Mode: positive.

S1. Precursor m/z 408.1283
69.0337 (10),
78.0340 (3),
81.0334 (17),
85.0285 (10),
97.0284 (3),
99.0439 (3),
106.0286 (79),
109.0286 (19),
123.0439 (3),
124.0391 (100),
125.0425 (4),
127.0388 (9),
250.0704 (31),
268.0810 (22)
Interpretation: Level 3: related to the [M+H]+ ion of Poliothrysoside, O=C(OCC1OC(Oc2ccc(O)cc2CO)C(O)C(O)C1O)c1ccccc1, with +N -CH (+0.9952 Da). That gives C19H21NO9 ([M+H]+). The link is tentative. RT 149 s.
Peaks: m/z 78.0340 C5H4N+; m/z 81.0334 C5H5O+; m/z 85.0285 C4H5O2+; m/z 97.0284 C5H5O2+; m/z 106.0286 C6H4NO+; m/z 109.0286 C6H5O2+; m/z 123.0439 C7H7O2+; m/z 124.0391 C6H6NO2+; m/z 127.0388 C6H7O3+; m/z 250.0704 C12H12NO5+; m/z 268.0810 C12H14NO6+

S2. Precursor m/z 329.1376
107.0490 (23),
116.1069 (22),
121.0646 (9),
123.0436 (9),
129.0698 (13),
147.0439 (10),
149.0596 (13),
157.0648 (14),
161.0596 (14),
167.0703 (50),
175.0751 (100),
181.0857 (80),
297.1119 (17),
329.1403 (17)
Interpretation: The ion is C19H21O5+. Estimated probability 0.97. RT 153 s.
Peaks: m/z 107.0490 C7H7O+; m/z 121.0646 C8H9O+; m/z 123.0436 C7H7O2+; m/z 129.0698 C10H9+; m/z 147.0439 C9H7O2+; m/z 149.0596 C9H9O2+; m/z 157.0648 C11H9O+; m/z 161.0596 C10H9O2+; m/z 167.0703 C9H11O3+; m/z 175.0751 C11H11O2+; m/z 181.0857 C10H13O3+; m/z 297.1119 C18H17O4+ (CH4O lost); m/z 329.1403 C19H21O5+ (precursor)

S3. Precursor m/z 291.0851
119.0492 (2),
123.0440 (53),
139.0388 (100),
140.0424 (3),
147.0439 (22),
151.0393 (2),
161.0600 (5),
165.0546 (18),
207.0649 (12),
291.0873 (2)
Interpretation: C15H14O6, seen as [M+H]+. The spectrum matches epicatechin, Oc1cc(O)c2c(c1)OC(c1ccc(O)c(O)c1)C(O)C2 (MSI level 2). The spectrum does not separate it from 3`,4,4`,5,7-Pentahydroxyflavan (Oc1cc(O)c2c(c1)OC(c1ccc(O)c(O)c1)CC2O). Belongs to Phenylpropanoids and polyketides > Flavonoids. RT 141 s.
Peaks: m/z 119.0492 C8H7O+; m/z 123.0440 C7H7O2+; m/z 139.0388 C7H7O3+; m/z 147.0439 C9H7O2+; m/z 151.0393 C8H7O3+; m/z 161.0600 C10H9O2+; m/z 165.0546 C9H9O3+; m/z 207.0649 C11H11O4+ (C4H4O2 lost); m/z 291.0873 C15H15O6+ (precursor)

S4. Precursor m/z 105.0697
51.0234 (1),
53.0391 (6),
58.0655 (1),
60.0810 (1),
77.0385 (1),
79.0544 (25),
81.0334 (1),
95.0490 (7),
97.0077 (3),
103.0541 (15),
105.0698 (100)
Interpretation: The ion is C8H9+. Estimated probability 1.00. RT 128 s.
Peaks: m/z 53.0391 C4H5+ (C4H4 lost); m/z 79.0544 C6H7+ (C2H2 lost); m/z 105.0698 C8H9+ (precursor)

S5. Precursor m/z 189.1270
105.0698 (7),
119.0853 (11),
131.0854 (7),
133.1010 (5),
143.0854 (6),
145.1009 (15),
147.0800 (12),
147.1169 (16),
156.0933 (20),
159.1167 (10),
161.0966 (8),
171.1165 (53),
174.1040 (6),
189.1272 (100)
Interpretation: The ion is C13H17O+. Estimated probability 1.00. RT 136 s.
Peaks: m/z 105.0698 C8H9+ (C5H8O lost); m/z 119.0853 C9H11+ (C4H6O lost); m/z 131.0854 C10H11+ (C3H6O lost); m/z 133.1010 C10H13+ (C3H4O lost); m/z 143.0854 C11H11+ (C2H6O lost); m/z 145.1009 C11H13+ (C2H4O lost); m/z 147.0800 C10H11O+ (C3H6 lost); m/z 147.1169 C11H15+ (C2H2O lost); m/z 156.0933 C12H12+•; m/z 159.1167 C12H15+ (CH2O lost); m/z 161.0966 C11H13O+ (C2H4 lost); m/z 171.1165 C13H15+ (H2O lost); m/z 174.1040 C12H14O+•; m/z 189.1272 C13H17O+ (precursor)

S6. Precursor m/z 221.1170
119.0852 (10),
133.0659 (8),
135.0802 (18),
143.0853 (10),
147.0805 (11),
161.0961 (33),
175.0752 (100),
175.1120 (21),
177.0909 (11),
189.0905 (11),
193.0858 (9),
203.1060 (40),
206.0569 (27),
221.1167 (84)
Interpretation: The ion is C13H17O3+. Estimated probability 1.00. RT 136 s.
Peaks: m/z 119.0852 C9H11+; m/z 135.0802 C9H11O+ (C4H6O2 lost); m/z 143.0853 C11H11+ (C2H6O3 lost); m/z 147.0805 C10H11O+ (C3H6O2 lost); m/z 161.0961 C11H13O+ (C2H4O2 lost); m/z 175.0752 C11H11O2+ (C2H6O lost); m/z 175.1120 C12H15O+ (CH2O2 lost); m/z 177.0909 C11H13O2+ (C2H4O lost); m/z 189.0905 C12H13O2+ (CH4O lost); m/z 193.0858 C11H13O3+ (C2H4 lost); m/z 203.1060 C13H15O2+ (H2O lost); m/z 221.1167 C13H17O3+ (precursor)

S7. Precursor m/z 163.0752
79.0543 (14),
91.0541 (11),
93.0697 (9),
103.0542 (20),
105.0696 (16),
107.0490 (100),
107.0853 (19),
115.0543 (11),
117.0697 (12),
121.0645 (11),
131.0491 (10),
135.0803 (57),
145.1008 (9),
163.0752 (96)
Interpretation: The ion is C10H11O2+. Estimated probability 1.00. RT 127 s.
Peaks: m/z 79.0543 C6H7+ (C4H4O2 lost); m/z 91.0541 C7H7+ (C3H4O2 lost); m/z 93.0697 C7H9+ (C3H2O2 lost); m/z 103.0542 C8H7+ (C2H4O2 lost); m/z 105.0696 C8H9+ (C2H2O2 lost); m/z 107.0490 C7H7O+ (C3H4O lost); m/z 107.0853 C8H11+ (C2O2 lost); m/z 115.0543 C9H7+ (CH4O2 lost); m/z 117.0697 C9H9+ (CH2O2 lost); m/z 121.0645 C8H9O+ (C2H2O lost); m/z 131.0491 C9H7O+ (CH4O lost); m/z 135.0803 C9H11O+ (CO lost); m/z 163.0752 C10H11O2+ (precursor)

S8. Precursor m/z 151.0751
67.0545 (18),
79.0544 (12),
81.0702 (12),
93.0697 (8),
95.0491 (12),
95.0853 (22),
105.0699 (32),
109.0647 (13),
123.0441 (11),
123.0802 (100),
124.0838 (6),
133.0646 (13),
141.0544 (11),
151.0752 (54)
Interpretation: The ion is C9H11O2+. May be an in-source fragment. Estimated probability 1.00. RT 127 s.
Peaks: m/z 67.0545 C5H7+ (C4H4O2 lost); m/z 79.0544 C6H7+ (C3H4O2 lost); m/z 81.0702 C6H9+ (C3H2O2 lost); m/z 93.0697 C7H9+ (C2H2O2 lost); m/z 95.0491 C6H7O+ (C3H4O lost); m/z 95.0853 C7H11+ (C2O2 lost); m/z 105.0699 C8H9+ (CH2O2 lost); m/z 109.0647 C7H9O+ (C2H2O lost); m/z 123.0441 C7H7O2+ (C2H4 lost); m/z 123.0802 C8H11O+ (CO lost); m/z 133.0646 C9H9O+ (H2O lost); m/z 151.0752 C9H11O2+ (precursor)

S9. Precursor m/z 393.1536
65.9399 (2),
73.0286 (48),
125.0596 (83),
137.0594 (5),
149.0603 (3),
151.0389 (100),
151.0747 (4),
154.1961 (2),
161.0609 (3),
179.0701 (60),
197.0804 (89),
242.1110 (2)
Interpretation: The ion is C20H25O8+. Estimated probability 1.00. RT 155 s.
Peaks: m/z 73.0286 C3H5O2+; m/z 125.0596 C7H9O2+; m/z 137.0594 C8H9O2+; m/z 151.0389 C8H7O3+; m/z 151.0747 C9H11O2+; m/z 179.0701 C10H11O3+; m/z 197.0804 C10H13O4+

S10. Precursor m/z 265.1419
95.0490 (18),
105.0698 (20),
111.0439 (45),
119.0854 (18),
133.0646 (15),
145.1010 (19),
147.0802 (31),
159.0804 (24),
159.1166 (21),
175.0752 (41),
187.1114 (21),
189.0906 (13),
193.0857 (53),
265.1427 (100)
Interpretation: The ion is C15H21O4+. Estimated probability 1.00. RT 152 s.
Peaks: m/z 95.0490 C6H7O+; m/z 105.0698 C8H9+; m/z 111.0439 C6H7O2+; m/z 119.0854 C9H11+; m/z 133.0646 C9H9O+; m/z 145.1010 C11H13+; m/z 147.0802 C10H11O+; m/z 159.0804 C11H11O+; m/z 159.1166 C12H15+; m/z 175.0752 C11H11O2+ (C4H10O2 lost); m/z 187.1114 C13H15O+ (C2H6O3 lost); m/z 189.0906 C12H13O2+ (C3H8O2 lost); m/z 193.0857 C11H13O3+ (C4H8O lost); m/z 265.1427 C15H21O4+ (precursor)

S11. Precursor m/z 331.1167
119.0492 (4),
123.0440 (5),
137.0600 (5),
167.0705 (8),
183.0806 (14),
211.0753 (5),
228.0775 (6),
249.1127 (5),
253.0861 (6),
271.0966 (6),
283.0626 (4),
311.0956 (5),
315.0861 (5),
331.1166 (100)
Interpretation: Tentative composition C18H19O6+. Estimated probability 0.79. RT 150 s.
Candidates for C18H18O6 [M+H]+, with the chance of each: 0.16 COc1c2c(c(OC)c3c(OC)cccc13)COC1CC(=O)OC21; 0.04 COc1c2c(c(C=O)c3c(COC(C)=O)coc13)C(C)C(O)C=C2; 0.80 something else
Peaks: m/z 119.0492 C8H7O+; m/z 123.0440 C7H7O2+; m/z 137.0600 C8H9O2+; m/z 167.0705 C9H11O3+; m/z 183.0806 C13H11O+; m/z 211.0753 C14H11O2+; m/z 228.0775 C14H12O3+•; m/z 249.1127 C14H17O4+ (C4H2O2 lost); m/z 253.0861 C16H13O3+ (C2H6O3 lost); m/z 271.0966 C16H15O4+ (C2H4O2 lost); m/z 315.0861 C17H15O6+ (CH4 lost); m/z 331.1166 C18H19O6+ (precursor)

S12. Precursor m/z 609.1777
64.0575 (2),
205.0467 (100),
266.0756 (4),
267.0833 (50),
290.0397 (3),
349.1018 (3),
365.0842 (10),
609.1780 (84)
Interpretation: Ion C26H34NaO15+, likely [M+Na]+ of C26H34O15; structure open. Class: Tannins. Estimated probability 0.96. RT 150 s.
Candidates for C26H34O15 [M+Na]+, with the chance of each: 0.22 COc1cc(C(=O)OCC2OC(OC(CO)C(O)c3cc(OC)c(O)c(OC)c3)C(O)C(O)C2O)cc(OC)c1O; 0.15 COc1cc(C(=O)OCC2OC(Oc3c(OC)cc(C(O)C(O)CO)cc3OC)C(O)C(O)C2O)cc(OC)c1O (in silico); 0.63 something else
Peaks: m/z 205.0467 C9H10NaO4+; m/z 267.0833 C11H16NaO6+; m/z 365.0842 C15H18NaO9+; m/z 609.1780 C26H34NaO15+ (precursor)

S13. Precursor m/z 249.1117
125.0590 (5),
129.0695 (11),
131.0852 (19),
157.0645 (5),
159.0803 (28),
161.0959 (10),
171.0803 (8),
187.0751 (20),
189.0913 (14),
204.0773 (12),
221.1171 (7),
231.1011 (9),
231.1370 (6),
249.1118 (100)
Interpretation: The ion is C14H17O4+. Estimated probability 1.00. RT 148 s.
Peaks: m/z 125.0590 C7H9O2+; m/z 129.0695 C10H9+; m/z 131.0852 C10H11+; m/z 157.0645 C11H9O+ (C3H8O3 lost); m/z 159.0803 C11H11O+ (C3H6O3 lost); m/z 161.0959 C11H13O+ (C3H4O3 lost); m/z 171.0803 C12H11O+ (C2H6O3 lost); m/z 187.0751 C12H11O2+ (C2H6O2 lost); m/z 189.0913 C12H13O2+ (C2H4O2 lost); m/z 204.0773 C12H12O3+•; m/z 221.1171 C13H17O3+ (CO lost); m/z 231.1011 C14H15O3+ (H2O lost); m/z 249.1118 C14H17O4+ (precursor)

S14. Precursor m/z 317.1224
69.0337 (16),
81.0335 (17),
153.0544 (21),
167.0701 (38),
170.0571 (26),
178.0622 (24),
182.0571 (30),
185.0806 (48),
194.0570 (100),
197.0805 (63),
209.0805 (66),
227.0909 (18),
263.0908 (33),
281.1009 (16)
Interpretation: Ion C14H21O8+, likely [M+H]+ of C14H20O8; structure open. Estimated probability 0.97. RT 130 s.
Peaks: m/z 69.0337 C4H5O+; m/z 81.0335 C5H5O+; m/z 153.0544 C8H9O3+; m/z 167.0701 C9H11O3+; m/z 170.0571 C8H10O4+•; m/z 178.0622 C10H10O3+•; m/z 182.0571 C9H10O4+•; m/z 185.0806 C9H13O4+; m/z 194.0570 C10H10O4+•; m/z 197.0805 C10H13O4+; m/z 209.0805 C11H13O4+; m/z 227.0909 C11H15O5+ (C3H6O3 lost); m/z 263.0908 C14H15O5+ (3 H2O lost); m/z 281.1009 C14H17O6+ (2 H2O lost)

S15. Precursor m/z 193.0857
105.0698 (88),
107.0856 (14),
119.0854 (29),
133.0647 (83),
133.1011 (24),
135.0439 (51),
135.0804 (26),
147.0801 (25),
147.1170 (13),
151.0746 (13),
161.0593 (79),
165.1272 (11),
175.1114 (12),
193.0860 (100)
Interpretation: The ion is C11H13O3+. Estimated probability 1.00. RT 145 s.
Peaks: m/z 105.0698 C8H9+ (C3H4O3 lost); m/z 107.0856 C8H11+ (C3H2O3 lost); m/z 119.0854 C9H11+ (C2H2O3 lost); m/z 133.0647 C9H9O+ (C2H4O2 lost); m/z 135.0439 C8H7O2+ (C3H6O lost); m/z 135.0804 C9H11O+ (C2H2O2 lost); m/z 147.0801 C10H11O+ (CH2O2 lost); m/z 151.0746 C9H11O2+ (C2H2O lost); m/z 161.0593 C10H9O2+ (CH4O lost); m/z 193.0860 C11H13O3+ (precursor)

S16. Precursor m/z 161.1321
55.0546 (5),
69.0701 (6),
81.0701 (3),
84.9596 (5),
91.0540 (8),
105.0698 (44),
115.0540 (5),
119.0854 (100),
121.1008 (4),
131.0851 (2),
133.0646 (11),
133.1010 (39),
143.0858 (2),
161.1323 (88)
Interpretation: The ion is C12H17+. Estimated probability 1.00. RT 144 s.
Peaks: m/z 55.0546 C4H7+; m/z 69.0701 C5H9+ (C7H8 lost); m/z 91.0540 C7H7+ (C5H10 lost); m/z 105.0698 C8H9+ (C4H8 lost); m/z 119.0854 C9H11+ (C3H6 lost); m/z 121.1008 C9H13+ (C3H4 lost); m/z 133.1010 C10H13+ (C2H4 lost); m/z 161.1323 C12H17+ (precursor)

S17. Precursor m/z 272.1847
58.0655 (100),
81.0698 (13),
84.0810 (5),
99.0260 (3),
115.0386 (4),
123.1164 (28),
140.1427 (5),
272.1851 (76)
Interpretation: Ion C14H26NO4+, likely [M+H]+ of C14H25NO4; structure open. Class: Fatty Acyls. Estimated probability 0.98. RT 133 s.
Candidates for C14H25NO4 [M+H]+, with the chance of each: 0.25 COC(=O)CCC(=O)OC1CC(C)(C)NC(C)(C)C1; 0.23 CC1(C)CC(OC(=O)CCCC(=O)O)CC(C)(C)N1; 0.04 CC(CC(=O)OC1CC(C)(C)NC(C)(C)C1)C(=O)O; 0.48 something else
Peaks: m/z 58.0655 C3H8N+; m/z 81.0698 C6H9+; m/z 84.0810 C5H10N+; m/z 115.0386 C5H7O3+; m/z 123.1164 C9H15+; m/z 140.1427 C9H18N+; m/z 272.1851 C14H26NO4+ (precursor)

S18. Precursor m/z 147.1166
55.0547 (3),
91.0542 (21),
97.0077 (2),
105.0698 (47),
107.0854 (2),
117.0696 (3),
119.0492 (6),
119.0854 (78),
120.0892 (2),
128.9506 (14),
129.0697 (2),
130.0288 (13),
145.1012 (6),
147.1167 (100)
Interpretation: The ion is C11H15+. Estimated probability 1.00. RT 138 s.
Peaks: m/z 91.0542 C7H7+ (C4H8 lost); m/z 105.0698 C8H9+ (C3H6 lost); m/z 117.0696 C9H9+ (C2H6 lost); m/z 119.0854 C9H11+ (C2H4 lost); m/z 147.1167 C11H15+ (precursor)

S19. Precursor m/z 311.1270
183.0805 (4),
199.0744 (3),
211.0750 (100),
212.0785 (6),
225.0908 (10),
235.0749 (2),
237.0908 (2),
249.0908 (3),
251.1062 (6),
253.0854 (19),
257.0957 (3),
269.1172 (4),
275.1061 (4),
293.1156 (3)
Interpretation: The ion is C19H19O4+. Estimated probability 1.00. RT 138 s.
Peaks: m/z 211.0750 C14H11O2+; m/z 225.0908 C15H13O2+ (C4H6O2 lost); m/z 251.1062 C17H15O2+ (C2H4O2 lost); m/z 253.0854 C16H13O3+ (C3H6O lost); m/z 269.1172 C17H17O3+ (C2H2O lost); m/z 275.1061 C19H15O2+ (2 H2O lost)

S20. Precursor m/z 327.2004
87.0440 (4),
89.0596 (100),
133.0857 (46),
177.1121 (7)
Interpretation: C14H30O8, seen as [M+H]+; assigned to heptaethylene glycol, OCCOCCOCCOCCOCCOCCOCCO. Class: Organooxygen compounds. Estimated probability 0.98. RT 135 s.
Candidates for C14H30O8 [M+H]+, with the chance of each: 0.98 heptaethylene glycol, OCCOCCOCCOCCOCCOCCOCCO; 0.02 something else
Peaks: m/z 89.0596 C4H9O2+; m/z 133.0857 C6H13O3+; m/z 177.1121 C8H17O4+

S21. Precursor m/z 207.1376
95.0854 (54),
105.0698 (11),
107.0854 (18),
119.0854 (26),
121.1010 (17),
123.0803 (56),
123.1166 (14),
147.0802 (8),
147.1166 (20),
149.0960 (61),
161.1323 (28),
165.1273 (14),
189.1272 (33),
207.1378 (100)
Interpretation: The ion is C13H19O2+. Estimated probability 1.00. RT 144 s.
Candidates for C13H18O2 [M+H]+, with the chance of each: 0.08 4-Oxo-b-ionone, CC(=O)C=CC1=C(C)C(=O)CCC1(C)C; 0.05 3,5,5-trimethyl-4-[(E)-3-oxobut-1-enyl]cyclohex-2-en-1-one, CC(=O)C=CC1C(C)=CC(=O)CC1(C)C; 0.87 something else
Peaks: m/z 95.0854 C7H11+; m/z 105.0698 C8H9+; m/z 107.0854 C8H11+; m/z 119.0854 C9H11+ (C4H8O2 lost); m/z 121.1010 C9H13+ (C4H6O2 lost); m/z 123.0803 C8H11O+ (C5H8O lost); m/z 123.1166 C9H15+ (C4H4O2 lost); m/z 147.0802 C10H11O+ (C3H8O lost); m/z 147.1166 C11H15+ (C2H4O2 lost); m/z 149.0960 C10H13O+ (C3H6O lost); m/z 161.1323 C12H17+ (CH2O2 lost); m/z 165.1273 C11H17O+ (C2H2O lost); m/z 189.1272 C13H17O+ (H2O lost); m/z 207.1378 C13H19O2+ (precursor)

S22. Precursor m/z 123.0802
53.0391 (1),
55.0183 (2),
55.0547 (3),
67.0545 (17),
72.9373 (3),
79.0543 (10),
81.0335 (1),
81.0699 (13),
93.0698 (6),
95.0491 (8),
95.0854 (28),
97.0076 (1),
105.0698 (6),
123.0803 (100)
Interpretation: The ion is C8H11O+. Estimated probability 1.00. RT 127 s.
Peaks: m/z 55.0183 C3H3O+ (C5H8 lost); m/z 55.0547 C4H7+ (C4H4O lost); m/z 67.0545 C5H7+ (C3H4O lost); m/z 79.0543 C6H7+ (C2H4O lost); m/z 81.0335 C5H5O+ (C3H6 lost); m/z 81.0699 C6H9+ (C2H2O lost); m/z 93.0698 C7H9+ (CH2O lost); m/z 95.0491 C6H7O+ (C2H4 lost); m/z 95.0854 C7H11+ (CO lost); m/z 105.0698 C8H9+ (H2O lost); m/z 123.0803 C8H11O+ (precursor)

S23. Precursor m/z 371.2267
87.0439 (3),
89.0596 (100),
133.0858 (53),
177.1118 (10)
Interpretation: C16H34O9, seen as [M+H]+; assigned to Octaethylene glycol, OCCOCCOCCOCCOCCOCCOCCOCCO. Class: Organooxygen compounds. Estimated probability 0.92. RT 148 s.
Candidates for C16H34O9 [M+H]+, with the chance of each: 0.92 Octaethylene glycol, OCCOCCOCCOCCOCCOCCOCCOCCO; 0.08 something else
Peaks: m/z 89.0596 C4H9O2+; m/z 133.0858 C6H13O3+; m/z 177.1118 C8H17O4+

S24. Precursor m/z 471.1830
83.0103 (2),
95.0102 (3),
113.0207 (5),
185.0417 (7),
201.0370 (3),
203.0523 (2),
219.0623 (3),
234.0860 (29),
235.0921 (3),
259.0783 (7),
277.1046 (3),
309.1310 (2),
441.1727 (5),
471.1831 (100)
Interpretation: Ion C20H32NaO11+, likely [M+Na]+ of C20H32O11; structure open. Class: Benzene and substituted derivatives. Estimated probability 1.00. RT 149 s.
Candidates for C20H32O11 [M+Na]+, with the chance of each: 0.19 COc1cc(CCCO)cc(OC)c1OC(CO)COC1OC(CO)C(O)C(O)C1O (in silico); 0.13 COc1cc(OC(CO)COC2OC(CO)C(O)C(O)C2O)c(OC)cc1CCCO; 0.68 something else
Peaks: m/z 83.0103 C2H4NaO2+; m/z 95.0102 C3H4NaO2+; m/z 113.0207 C3H6NaO3+; m/z 185.0417 C6H10NaO5+; m/z 201.0370 C6H10NaO6+; m/z 203.0523 C6H12NaO6+; m/z 219.0623 C10H12NaO4+; m/z 234.0860 C11H15NaO4+•; m/z 259.0783 C9H16NaO7+; m/z 277.1046 C13H18NaO5+; m/z 309.1310 C14H22NaO6+; m/z 441.1727 C19H30NaO10+ (CH2O lost); m/z 471.1831 C20H32NaO11+ (precursor)

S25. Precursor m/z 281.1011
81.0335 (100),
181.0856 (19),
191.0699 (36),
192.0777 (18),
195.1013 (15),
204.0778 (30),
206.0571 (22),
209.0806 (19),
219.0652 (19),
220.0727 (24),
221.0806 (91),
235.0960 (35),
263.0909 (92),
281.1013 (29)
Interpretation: The ion is C14H17O6+. Estimated probability 0.99. RT 130 s.
Peaks: m/z 81.0335 C5H5O+; m/z 181.0856 C10H13O3+; m/z 191.0699 C11H11O3+ (C3H6O3 lost); m/z 192.0777 C11H12O3+•; m/z 195.1013 C11H15O3+ (C3H2O3 lost); m/z 204.0778 C12H12O3+•; m/z 206.0571 C11H10O4+•; m/z 209.0806 C11H13O4+ (C3H4O2 lost); m/z 219.0652 C12H11O4+ (C2H6O2 lost); m/z 220.0727 C12H12O4+•; m/z 221.0806 C12H13O4+ (C2H4O2 lost); m/z 235.0960 C13H15O4+ (CH2O2 lost); m/z 263.0909 C14H15O5+ (H2O lost); m/z 281.1013 C14H17O6+ (precursor)

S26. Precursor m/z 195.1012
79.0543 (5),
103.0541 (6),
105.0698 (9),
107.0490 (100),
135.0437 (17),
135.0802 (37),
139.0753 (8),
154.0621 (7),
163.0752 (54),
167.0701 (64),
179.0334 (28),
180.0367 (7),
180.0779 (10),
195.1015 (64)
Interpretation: The ion is C11H15O3+. Estimated probability 1.00. RT 135 s.
Peaks: m/z 79.0543 C6H7+; m/z 103.0541 C8H7+ (C3H8O3 lost); m/z 105.0698 C8H9+ (C3H6O3 lost); m/z 107.0490 C7H7O+ (C4H8O2 lost); m/z 135.0437 C8H7O2+ (C3H8O lost); m/z 135.0802 C9H11O+ (C2H4O2 lost); m/z 139.0753 C8H11O2+ (C3H4O lost); m/z 163.0752 C10H11O2+ (CH4O lost); m/z 167.0701 C9H11O3+ (C2H4 lost); m/z 180.0779 C10H12O3+•; m/z 195.1015 C11H15O3+ (precursor)

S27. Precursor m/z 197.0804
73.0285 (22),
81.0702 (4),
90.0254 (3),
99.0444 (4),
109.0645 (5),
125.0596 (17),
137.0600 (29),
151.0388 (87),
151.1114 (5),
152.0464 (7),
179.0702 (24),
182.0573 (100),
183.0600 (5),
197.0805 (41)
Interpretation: The ion is C10H13O4+. Estimated probability 1.00. RT 123 s.
Peaks: m/z 73.0285 C3H5O2+; m/z 81.0702 C6H9+; m/z 109.0645 C7H9O+ (C3H4O3 lost); m/z 125.0596 C7H9O2+ (C3H4O2 lost); m/z 137.0600 C8H9O2+ (C2H4O2 lost); m/z 151.0388 C8H7O3+ (C2H6O lost); m/z 179.0702 C10H11O3+ (H2O lost); m/z 182.0573 C9H10O4+•; m/z 197.0805 C10H13O4+ (precursor)

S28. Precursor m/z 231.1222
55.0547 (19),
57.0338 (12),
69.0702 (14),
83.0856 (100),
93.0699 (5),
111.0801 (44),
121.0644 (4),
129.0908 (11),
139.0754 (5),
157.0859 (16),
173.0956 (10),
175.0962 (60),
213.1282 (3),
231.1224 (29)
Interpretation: The ion is C11H19O5+. Estimated probability 0.99. RT 153 s.
Candidates for C11H18O5 [M+H]+, with the chance of each: 0.24 8-(oxiran-2-ylmethoxy)-8-oxooctanoic acid, O=C(O)CCCCCCC(=O)OCC1CO1; 0.03 O=C1CCCCCCC(=O)OC(CO)CO1 (in silico); 0.73 something else
Peaks: m/z 55.0547 C4H7+; m/z 57.0338 C3H5O+; m/z 69.0702 C5H9+; m/z 83.0856 C6H11+; m/z 93.0699 C7H9+; m/z 111.0801 C7H11O+; m/z 121.0644 C8H9O+; m/z 129.0908 C7H13O2+; m/z 139.0754 C8H11O2+ (C3H8O3 lost); m/z 157.0859 C8H13O3+ (C3H6O2 lost); m/z 175.0962 C8H15O4+ (C3H4O lost); m/z 231.1224 C11H19O5+ (precursor)

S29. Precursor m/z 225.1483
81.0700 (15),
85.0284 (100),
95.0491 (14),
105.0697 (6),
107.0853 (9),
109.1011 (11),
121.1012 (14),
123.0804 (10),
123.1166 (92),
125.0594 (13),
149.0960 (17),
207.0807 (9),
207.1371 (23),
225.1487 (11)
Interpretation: The ion is C13H21O3+. Estimated probability 1.00. RT 137 s.
Peaks: m/z 81.0700 C6H9+; m/z 85.0284 C4H5O2+; m/z 95.0491 C6H7O+; m/z 105.0697 C8H9+; m/z 107.0853 C8H11+; m/z 109.1011 C8H13+; m/z 121.1012 C9H13+; m/z 123.0804 C8H11O+; m/z 123.1166 C9H15+; m/z 125.0594 C7H9O2+; m/z 149.0960 C10H13O+ (C3H8O2 lost); m/z 207.1371 C13H19O2+ (H2O lost); m/z 225.1487 C13H21O3+ (precursor)

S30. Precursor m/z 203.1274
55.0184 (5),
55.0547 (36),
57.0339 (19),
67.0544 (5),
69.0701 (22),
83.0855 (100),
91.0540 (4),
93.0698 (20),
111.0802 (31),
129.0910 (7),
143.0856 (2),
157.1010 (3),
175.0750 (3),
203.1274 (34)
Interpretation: The ion is C10H19O4+. Estimated probability 1.00. RT 129 s.
Candidates, with the chance of each: 0.11 O=C(CCCCCCO)OCC(O)CO as [M+H-H2O]+ (in silico); 0.04 2,3-dihydroxypropyl hept-4-enoate, CCC=CCCC(=O)OCC(O)CO as [M+H]+; 0.85 something else
Peaks: m/z 55.0184 C3H3O+; m/z 55.0547 C4H7+; m/z 57.0339 C3H5O+; m/z 67.0544 C5H7+; m/z 69.0701 C5H9+; m/z 83.0855 C6H11+; m/z 93.0698 C7H9+; m/z 111.0802 C7H11O+ (C3H8O3 lost); m/z 129.0910 C7H13O2+ (C3H6O2 lost); m/z 203.1274 C10H19O4+ (precursor)

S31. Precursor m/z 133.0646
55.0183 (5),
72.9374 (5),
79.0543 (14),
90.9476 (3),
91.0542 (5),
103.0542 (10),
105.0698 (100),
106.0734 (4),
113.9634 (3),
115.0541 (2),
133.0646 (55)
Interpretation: The ion is C9H9O+. Estimated probability 1.00. RT 135 s.
Peaks: m/z 55.0183 C3H3O+ (C6H6 lost); m/z 79.0543 C6H7+ (C3H2O lost); m/z 91.0542 C7H7+ (C2H2O lost); m/z 103.0542 C8H7+ (CH2O lost); m/z 105.0698 C8H9+ (CO lost); m/z 133.0646 C9H9O+ (precursor)

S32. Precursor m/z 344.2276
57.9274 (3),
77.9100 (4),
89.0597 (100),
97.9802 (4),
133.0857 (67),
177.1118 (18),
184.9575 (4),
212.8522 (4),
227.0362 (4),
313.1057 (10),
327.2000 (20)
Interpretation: C14H30O8, seen as [M+NH4]+; assigned to heptaethylene glycol, OCCOCCOCCOCCOCCOCCOCCO. Estimated probability 0.94. RT 135 s.
Candidates for C14H30O8 [M+NH4]+, with the chance of each: 0.94 heptaethylene glycol, OCCOCCOCCOCCOCCOCCOCCO; 0.06 something else
Peaks: m/z 89.0597 C4H9O2+; m/z 133.0857 C6H13O3+; m/z 177.1118 C8H17O4+; m/z 327.2000 C14H31O8+ (NH3 lost)

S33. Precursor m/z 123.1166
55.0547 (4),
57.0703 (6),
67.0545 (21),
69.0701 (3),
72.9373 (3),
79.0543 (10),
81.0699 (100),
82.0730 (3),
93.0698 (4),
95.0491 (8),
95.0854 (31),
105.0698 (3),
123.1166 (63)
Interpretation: The ion is C9H15+. Estimated probability 1.00. RT 138 s.
Peaks: m/z 55.0547 C4H7+ (C5H8 lost); m/z 57.0703 C4H9+ (C5H6 lost); m/z 67.0545 C5H7+ (C4H8 lost); m/z 79.0543 C6H7+ (C3H8 lost); m/z 81.0699 C6H9+ (C3H6 lost); m/z 93.0698 C7H9+ (C2H6 lost); m/z 95.0854 C7H11+ (C2H4 lost); m/z 123.1166 C9H15+ (precursor)

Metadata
Source: Homo sapiens
Mass spectrometer: Q Exactive
Study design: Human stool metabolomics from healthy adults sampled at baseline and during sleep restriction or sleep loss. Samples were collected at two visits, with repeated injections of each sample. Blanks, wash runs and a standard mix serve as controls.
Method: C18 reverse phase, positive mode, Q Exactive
Material: stool
Time: visit 1
Extract: ethanol-water (9:1)
Treatment: sleep restriction/sleep loss
Project: ONR Primary - Stool
